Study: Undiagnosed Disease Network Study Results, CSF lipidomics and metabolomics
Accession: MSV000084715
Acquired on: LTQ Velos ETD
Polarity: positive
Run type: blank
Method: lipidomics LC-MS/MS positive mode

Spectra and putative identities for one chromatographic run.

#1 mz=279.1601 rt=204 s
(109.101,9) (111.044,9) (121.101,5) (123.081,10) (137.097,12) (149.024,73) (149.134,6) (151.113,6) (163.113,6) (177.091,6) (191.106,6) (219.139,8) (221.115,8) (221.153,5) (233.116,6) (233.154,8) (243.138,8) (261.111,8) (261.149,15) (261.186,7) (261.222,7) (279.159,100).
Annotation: C16H23O4+; most likely C16H22O4 as [M+H]+. No structure assigned. Class: Benzene and substituted derivatives.
Candidates for C16H22O4 [M+H]+, with the chance of each: 0.30 Dibutyl phthalate, CCCCOC(=O)c1ccccc1C(=O)OCCCC; 0.07 Diisobutyl phthalate, CC(C)COC(=O)c1ccccc1C(=O)OCC(C)C; 0.06 MEHP, CCCCC(CC)COC(=O)c1ccccc1C(=O)O; 0.05 Octyl hydrogen phthalate, CCCCCCCCOC(=O)c1ccccc1C(=O)O; 0.52 other
Assigned peaks: 109.101 C8H13+; 111.044 C6H7O2+; 121.101 C9H13+; 123.081 C8H11O+; 137.097 C9H13O+; 149.024 C8H5O3+; 149.134 C11H17+; 151.113 C10H15O+; 163.113 C11H15O+; 177.091 C11H13O2+; 191.106 C12H15O2+ loss of C4H8O2; 219.139 C14H19O2+ loss of C2H4O2; 221.115 C13H17O3+ loss of C3H6O; 221.153 C14H21O2+ loss of C2H2O2; 233.116 C14H17O3+ loss of C2H6O; 233.154 C15H21O2+ loss of CH2O2; 243.138 C16H19O2+ loss of 2 H2O; 261.149 C16H21O3+ loss of H2O; 279.159 C16H23O4+ precursor

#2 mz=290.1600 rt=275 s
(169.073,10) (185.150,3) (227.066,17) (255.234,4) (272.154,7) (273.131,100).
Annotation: Ion formula C13H24NO6+; adduct and structure open.
Assigned peaks: 273.131 C13H21O6+ loss of NH3

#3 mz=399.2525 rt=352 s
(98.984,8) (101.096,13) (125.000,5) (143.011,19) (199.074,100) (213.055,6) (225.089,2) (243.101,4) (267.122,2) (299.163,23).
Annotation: Neutral formula C18H39O7P ([M+H]+); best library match Tri(butoxyethyl)phosphate, SMILES CCCCOCCOP(=O)(OCCOCCCC)OCCOCCCC. Compound class: Organic phosphoric acids and derivatives.
Assigned peaks: 98.984 H4O4P+; 101.096 C6H13O+ (piece *CCOCCCC); 125.000 C2H6O4P+; 143.011 C2H8O5P+; 225.089 C8H18O5P+; 243.101 C8H20O6P+; 299.163 C12H28O6P+ (piece *OP(=O)(OCCOCCCC)OCCOCCCC)

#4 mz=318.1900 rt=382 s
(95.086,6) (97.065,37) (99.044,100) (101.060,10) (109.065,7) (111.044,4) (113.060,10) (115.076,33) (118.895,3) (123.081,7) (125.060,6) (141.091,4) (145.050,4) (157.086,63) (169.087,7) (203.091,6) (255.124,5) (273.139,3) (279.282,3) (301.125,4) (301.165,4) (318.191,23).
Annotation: C15H28NO6+; most likely C15H24O6 as [M+NH4]+. No structure assigned.
Assigned peaks: 95.086 C7H11+; 97.065 C6H9O+; 99.044 C5H7O2+; 101.060 C5H9O2+; 109.065 C7H9O+; 111.044 C6H7O2+; 113.060 C6H9O2+; 115.076 C6H11O2+; 123.081 C8H11O+; 125.060 C7H9O2+; 145.050 C6H9O4+; 157.086 C8H13O3+; 169.087 C9H13O3+; 203.091 C9H15O5+; 255.124 C13H19O5+ loss of C2H9NO; 301.165 C15H25O6+ loss of NH3; 318.191 C15H28NO6+ precursor

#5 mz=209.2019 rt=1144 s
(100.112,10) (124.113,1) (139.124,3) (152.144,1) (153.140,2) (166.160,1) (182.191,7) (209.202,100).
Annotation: C13H25N2+; most likely C13H24N2 as [M+H]+. No structure assigned.
Assigned peaks: 100.112 C6H14N+; 124.113 C8H14N+ loss of C5H11N; 139.124 C8H15N2+ loss of C5H10; 152.144 C10H18N+ loss of C3H7N; 153.140 C9H17N2+ loss of C4H8; 166.160 C11H20N+ loss of C2H5N; 182.191 C12H24N+ loss of HCN; 209.202 C13H25N2+ precursor

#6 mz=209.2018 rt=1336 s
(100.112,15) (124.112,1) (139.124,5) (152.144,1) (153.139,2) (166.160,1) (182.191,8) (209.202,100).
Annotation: C13H25N2+; most likely C13H24N2 as [M+H]+. No structure assigned.
Assigned peaks: 100.112 C6H14N+; 124.112 C8H14N+ loss of C5H11N; 139.124 C8H15N2+ loss of C5H10; 152.144 C10H18N+ loss of C3H7N; 153.139 C9H17N2+ loss of C4H8; 166.160 C11H20N+ loss of C2H5N; 182.191 C12H24N+ loss of HCN; 209.202 C13H25N2+ precursor
